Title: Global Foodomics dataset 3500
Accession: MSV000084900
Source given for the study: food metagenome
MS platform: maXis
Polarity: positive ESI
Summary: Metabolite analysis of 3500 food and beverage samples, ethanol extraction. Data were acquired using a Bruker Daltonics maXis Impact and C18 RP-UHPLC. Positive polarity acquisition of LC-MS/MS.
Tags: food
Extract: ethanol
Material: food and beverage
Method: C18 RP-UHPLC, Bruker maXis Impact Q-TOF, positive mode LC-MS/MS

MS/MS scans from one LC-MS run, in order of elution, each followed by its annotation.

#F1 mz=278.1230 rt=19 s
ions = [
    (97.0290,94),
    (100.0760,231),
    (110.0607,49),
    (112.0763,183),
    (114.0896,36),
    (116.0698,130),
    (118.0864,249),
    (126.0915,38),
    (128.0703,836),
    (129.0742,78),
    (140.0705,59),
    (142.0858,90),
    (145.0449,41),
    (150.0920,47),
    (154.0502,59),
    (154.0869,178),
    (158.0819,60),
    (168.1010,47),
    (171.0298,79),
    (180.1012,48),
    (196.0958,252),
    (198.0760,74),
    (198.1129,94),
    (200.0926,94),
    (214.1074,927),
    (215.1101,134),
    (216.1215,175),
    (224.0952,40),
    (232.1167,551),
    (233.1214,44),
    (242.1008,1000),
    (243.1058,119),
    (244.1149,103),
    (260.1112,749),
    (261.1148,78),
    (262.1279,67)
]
Likely formula C11H19NO7 ([M+H]+, ion C11H20NO7+). Confidence 0.98.
Peak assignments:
97.0290 C5H5O2+
100.0760 C5H10NO+
110.0607 C6H8NO+
112.0763 C6H10NO+
116.0698 C5H10NO2+
118.0864 C5H12NO2+
128.0703 C6H10NO2+
140.0705 C7H10NO2+
142.0858 C7H12NO2+
150.0920 C9H12NO+
154.0869 C8H12NO2+
158.0819 C7H12NO3+
168.1010 C9H14NO2+
180.1012 C10H14NO2+
196.0958 C10H14NO3+
198.0760 C9H12NO4+
198.1129 C10H16NO3+
200.0926 C9H14NO4+
214.1074 C10H16NO4+
232.1167 C10H18NO5+
242.1008 C11H16NO5+
260.1112 C11H18NO6+
Chance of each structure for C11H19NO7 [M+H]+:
O=C(CN1CCCC1C(=O)O)C(O)C(O)C(O)CO: 0.25
O=C(O)C1CCCN1CC1(O)OCC(O)C(O)C1O: 0.12
N-(1-Deoxy-1-fructosyl)proline, O=C(O)C1CCCN1CC1(O)OC(CO)C(O)C1O: 0.07
O=C(O)C1CCCN1C1C(O)OC(CO)C(O)C1O: 0.05
none of these: 0.51

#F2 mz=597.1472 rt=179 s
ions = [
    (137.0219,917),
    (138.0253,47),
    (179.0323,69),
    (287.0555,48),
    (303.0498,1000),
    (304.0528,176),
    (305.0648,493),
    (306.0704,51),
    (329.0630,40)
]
Ion formula C26H29O16+; adduct and structure open. Confidence 0.94.
Peak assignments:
287.0555 C15H11O6+
303.0498 C15H11O7+
305.0648 C15H13O7+
Chance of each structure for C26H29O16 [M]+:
Delphinidin-3-O-sambubioside, OCC1OC(Oc2cc3c(O)cc(O)cc3[o+]c2-c2cc(O)c(O)c(O)c2)C(OC2OCC(O)C(O)C2O)C(O)C1O: 0.16
none of these: 0.84

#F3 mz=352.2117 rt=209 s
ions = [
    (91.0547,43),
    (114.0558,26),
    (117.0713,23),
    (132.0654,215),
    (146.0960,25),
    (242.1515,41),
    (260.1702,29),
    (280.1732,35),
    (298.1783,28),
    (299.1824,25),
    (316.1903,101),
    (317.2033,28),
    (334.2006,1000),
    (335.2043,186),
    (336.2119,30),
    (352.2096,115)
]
Likely formula C19H29NO5 ([M+H]+, ion C19H30NO5+). Confidence 0.94.
Peak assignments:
91.0547 C7H7+
132.0654 C5H10NO3+
316.1903 C19H26NO3+
334.2006 C19H28NO4+
352.2096 C19H30NO5+ precursor

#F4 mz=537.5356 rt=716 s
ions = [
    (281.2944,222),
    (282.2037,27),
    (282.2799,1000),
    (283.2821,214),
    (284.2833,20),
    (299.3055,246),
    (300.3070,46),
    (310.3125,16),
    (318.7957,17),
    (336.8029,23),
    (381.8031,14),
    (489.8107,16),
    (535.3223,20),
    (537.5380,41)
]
Likely formula C34H68N2O2 ([M+H]+, ion C34H69N2O2+). Confidence 0.98.
Peak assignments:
281.2944 C18H37N2+
282.2799 C18H36NO+
299.3055 C18H39N2O+
537.5380 C34H69N2O2+ precursor
Chance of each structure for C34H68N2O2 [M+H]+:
N-[2-(hexadecanoylamino)ethyl]hexadecanamide, CCCCCCCCCCCCCCCC(=O)NCCNC(=O)CCCCCCCCCCCCCCC: 0.56
none of these: 0.44
